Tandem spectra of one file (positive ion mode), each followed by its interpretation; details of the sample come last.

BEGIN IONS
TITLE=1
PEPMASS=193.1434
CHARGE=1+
59.0495 999 C3H7O+
109.0384 48
155.1281 45
155.1356 38
END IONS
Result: Composition C9H21O4+; not identified further. Elutes at 317 s. Energy setting: 35.

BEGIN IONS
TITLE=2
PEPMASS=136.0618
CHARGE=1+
53.9001 33
65.0235 42
66.9651 36
88.0116 40
91.0548 40
92.0247 48 C4H2N3+
94.0403 63 C4H4N3+
112.8769 42
118.8779 45
119.0359 202 C5H3N4+
136.0624 999 precursor
END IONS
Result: Composition C5H6N5+; not identified further. Elutes at 318 s. Energy setting: 35.

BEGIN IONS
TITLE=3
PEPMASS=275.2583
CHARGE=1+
57.0703 319 C4H9+
59.0495 999 C3H7O+
69.0701 48 C5H9+
70.8901 21
71.0860 565 C5H11+
83.0858 23
85.1017 458 C6H13+
90.8691 22
117.0913 79 C6H13O2+
118.0866 75
END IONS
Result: C16H35O3+; most likely C16H34O3 as [M+H]+. No structure assigned. Elutes at 319 s. Energy setting: 35.
Chance of each structure for C16H34O3 [M+H]+: 1-(1-decoxypropan-2-yloxy)propan-2-ol, CCCCCCCCCCOCC(C)OCC(C)O, p=0.11; CC(C)CCCC(C)CCOCC(C)OCC(C)O (in silico), p=0.08; none of these, p=0.81

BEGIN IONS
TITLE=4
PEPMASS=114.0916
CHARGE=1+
55.0182 22 C3H3O+
55.0546 61 C4H7+
67.0546 31 C5H7+
68.0499 16 C4H6N+
69.0703 125 C5H9+
71.0858 12 C5H11+
72.0813 22 C4H10N+
74.8849 12
79.0547 157 C6H7+
86.0966 23 C5H12N+
96.0079 12
96.0813 63 C6H10N+
97.0650 31 C6H9O+
114.0919 999 precursor
END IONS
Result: Composition C6H12NO+; not identified further. Elutes at 320 s. Energy setting: 35.

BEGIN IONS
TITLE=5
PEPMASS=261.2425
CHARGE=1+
57.0702 435 C4H9+
59.0495 999 C3H7O+
67.9965 34
71.0860 285 C5H11+
85.1016 219 C6H13+
103.0758 323 C5H11O2+
103.9877 44
112.8962 826
END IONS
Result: C15H33O3+; most likely C15H32O3 as [M+H]+. No structure assigned. Elutes at 320 s. Energy setting: 35.
Chance of each structure for C15H32O3 [M+H]+: 1-[2-(2-methoxyethoxy)ethoxy]decane, CCCCCCCCCCOCCOCCOC, p=0.45; none of these, p=0.55

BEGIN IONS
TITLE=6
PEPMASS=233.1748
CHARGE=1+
57.0339 999 C3H5O+
59.0496 450 C3H7O+
66.8938 72
72.0812 68
114.0916 82
115.0757 79 C6H11O2+
168.1052 60
175.7968 74
END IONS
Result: Composition C12H25O4+; not identified further. Elutes at 320 s. Energy setting: 35.
Chance of each structure: C=CCOCC(C)OCC(C)OCC(C)O as [M+H]+, p=0.15; Tetrapropylene glycol, CC(O)COC(C)COC(C)COC(C)CO as [M+H-H2O]+, p=0.05; none of these, p=0.80

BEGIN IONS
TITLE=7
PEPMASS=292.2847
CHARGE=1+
57.0337 30
57.0703 458 C4H9+
59.0495 999 C3H7O+
69.0702 45 C5H9+
71.0860 431 C5H11+
77.9500 21
83.0857 26
85.1017 385 C6H13+
99.1170 30
107.9429 25
112.8962 25
117.0915 152 C6H13O2+
135.1019 74 C6H15O3+
141.1646 30
152.1708 22
161.0480 21
END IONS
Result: C16H38NO3+; most likely C16H34O3 as [M+NH4]+. No structure assigned. Elutes at 320 s. Energy setting: 35.

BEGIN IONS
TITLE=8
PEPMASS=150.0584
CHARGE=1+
56.0499 708 C3H6N+
56.9567 45
61.0111 999 C2H5S+
65.9431 40
68.0132 46
70.0653 51
70.8975 43
74.0240 111 C2H4NO2+
74.0606 62 C3H8NO+
77.8861 38
86.0396 39
87.0266 90 C4H7S+
91.0546 47
93.0719 39
101.1169 42
102.0553 135 C4H8NO2+
104.0535 522 C4H10NS+
117.8637 45
123.9511 37
130.8874 41
133.0325 390 C5H9O2S+
150.0587 68 precursor
END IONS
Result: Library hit: Methionine; C5H11NO2S; [M+H]+; CSCCC(N)C(=O)O. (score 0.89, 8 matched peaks). Elutes at 321 s. Energy setting: 35.

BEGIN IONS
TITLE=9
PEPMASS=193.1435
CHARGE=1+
53.9134 40
59.0495 999 C3H7O+
59.9893 42
62.9893 38
135.1420 41
END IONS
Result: Composition C9H21O4+; not identified further. Elutes at 322 s. Energy setting: 35.

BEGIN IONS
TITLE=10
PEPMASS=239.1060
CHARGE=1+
56.9649 65
70.0654 99 C4H8N+
84.0812 124 C5H10N+
88.0761 82 C4H10NO+
97.0768 71 C5H9N2+
128.9115 65
131.1183 224 C6H15N2O+
152.0380 72 C4H10NO3S+
157.0738 79
174.9917 209
229.1765 80
239.1068 999 precursor
END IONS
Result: [M+H]+ of C8H18N2O4S: 4-(2-Hydroxyethyl)-1-piperazineethanesulfonic acid, O=S(=O)(O)CCN1CCN(CCO)CC1, or an isomer much like it. Elutes at 322 s. Energy setting: 35.
Chance of each structure for C8H18N2O4S [M+H]+: 4-(2-Hydroxyethyl)-1-piperazineethanesulfonic acid, O=S(=O)(O)CCN1CCN(CCO)CC1, p=0.44; none of these, p=0.56

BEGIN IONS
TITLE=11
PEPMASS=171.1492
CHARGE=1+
55.0545 296 C4H7+
66.9884 125
72.0448 999 C3H6NO+
80.9992 139
89.0713 423 C3H9N2O+
112.8961 156
171.1498 428 precursor
END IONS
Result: C9H19N2O+; most likely C9H18N2O as [M+H]+. No structure assigned. Elutes at 322 s. Energy setting: 35.
Chance of each structure for C9H18N2O [M+H]+: 3-Cyclohexyl-1,1-dimethylurea, CN(C)C(=O)NC1CCCCC1, p=0.19; none of these, p=0.81

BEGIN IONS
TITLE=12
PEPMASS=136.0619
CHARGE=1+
50.0195 45
62.9509 42
94.0404 51 C4H4N3+
119.0356 239 C5H3N4+
127.9419 42
132.1222 50
136.0623 999 precursor
END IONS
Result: Composition C5H6N5+; not identified further. Class: Imidazopyrimidines. Elutes at 323 s. Energy setting: 35.

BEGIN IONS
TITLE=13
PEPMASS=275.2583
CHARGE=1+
57.0703 368 C4H9+
59.0495 999 C3H7O+
69.0702 51 C5H9+
71.0860 612 C5H11+
83.0859 33
85.1017 461 C6H13+
117.0914 52 C6H13O2+
135.1018 25
END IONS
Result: C16H35O3+; most likely C16H34O3 as [M+H]+. No structure assigned. Elutes at 325 s. Energy setting: 35.
Chance of each structure for C16H34O3 [M+H]+: 1-(1-decoxypropan-2-yloxy)propan-2-ol, CCCCCCCCCCOCC(C)OCC(C)O, p=0.11; CC(C)CCCC(C)CCOCC(C)OCC(C)O (in silico), p=0.08; none of these, p=0.81

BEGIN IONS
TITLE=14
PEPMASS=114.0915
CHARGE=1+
55.0181 19 C3H3O+
55.0545 42 C4H7+
64.9093 12
67.0546 14 C5H7+
68.0498 13 C4H6N+
69.0703 100 C5H9+
72.0811 18 C4H10N+
77.0595 12
79.0546 144 C6H7+
81.0575 11
84.0809 14 C5H10N+
86.0966 12 C5H12N+
91.9113 12
96.0814 83 C6H10N+
97.0652 31 C6H9O+
114.0919 999 precursor
END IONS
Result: Composition C6H12NO+; not identified further. Elutes at 325 s. Energy setting: 35.

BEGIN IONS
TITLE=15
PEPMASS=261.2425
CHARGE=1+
57.0703 403 C4H9+
59.0495 999 C3H7O+
71.0859 313 C5H11+
83.0633 39
85.1015 174 C6H13+
103.0758 343 C5H11O2+
112.8962 633
157.9554 41
165.8198 36
198.0555 41
END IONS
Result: C15H33O3+; most likely C15H32O3 as [M+H]+. No structure assigned. Class: Organooxygen compounds. Elutes at 325 s. Energy setting: 35.
Chance of each structure for C15H32O3 [M+H]+: 1-[2-(2-methoxyethoxy)ethoxy]decane, CCCCCCCCCCOCCOCCOC, p=0.45; none of these, p=0.55

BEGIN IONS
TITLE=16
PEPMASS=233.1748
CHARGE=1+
57.0339 999 C3H5O+
59.0495 363 C3H7O+
62.0214 70
84.0782 61
163.0282 72
END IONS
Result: Composition C12H25O4+; not identified further. Elutes at 325 s. Energy setting: 35.
Chance of each structure: 3-[3-(3-prop-2-enoxypropoxy)propoxy]propan-1-ol, C=CCOCCCOCCCOCCCO as [M+H]+, p=0.05; Tetrapropylene glycol, CC(O)COC(C)COC(C)COC(C)CO as [M+H-H2O]+, p=0.05; CC=COC(C)COCC(C)OCC(C)O as [M+H]+ (in silico), p=0.04; none of these, p=0.86

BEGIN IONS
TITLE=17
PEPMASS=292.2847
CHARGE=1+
57.0338 28
57.0702 459 C4H9+
59.0495 999 C3H7O+
71.0859 495 C5H11+
83.0858 22
85.1016 470 C6H13+
99.1171 38
114.8933 36
117.0915 175 C6H13O2+
135.1021 92 C6H15O3+
146.1310 21
147.1624 24
281.7292 25
END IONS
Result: C16H38NO3+; most likely C16H34O3 as [M+NH4]+. No structure assigned. Elutes at 326 s. Energy setting: 35.

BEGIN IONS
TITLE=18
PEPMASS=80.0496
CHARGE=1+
53.0280 17
53.0389 102 C4H5+
75.0431 16
80.0499 999 precursor
END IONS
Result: Composition C5H6N+; not identified further. Elutes at 326 s. Energy setting: 35.

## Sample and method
Organism: Vibrio cholerae
Acquired on: Thermo Fusion Orbitrap
Method: hilic pos
Material: bacterial cells
Strain: N16961 background
Sample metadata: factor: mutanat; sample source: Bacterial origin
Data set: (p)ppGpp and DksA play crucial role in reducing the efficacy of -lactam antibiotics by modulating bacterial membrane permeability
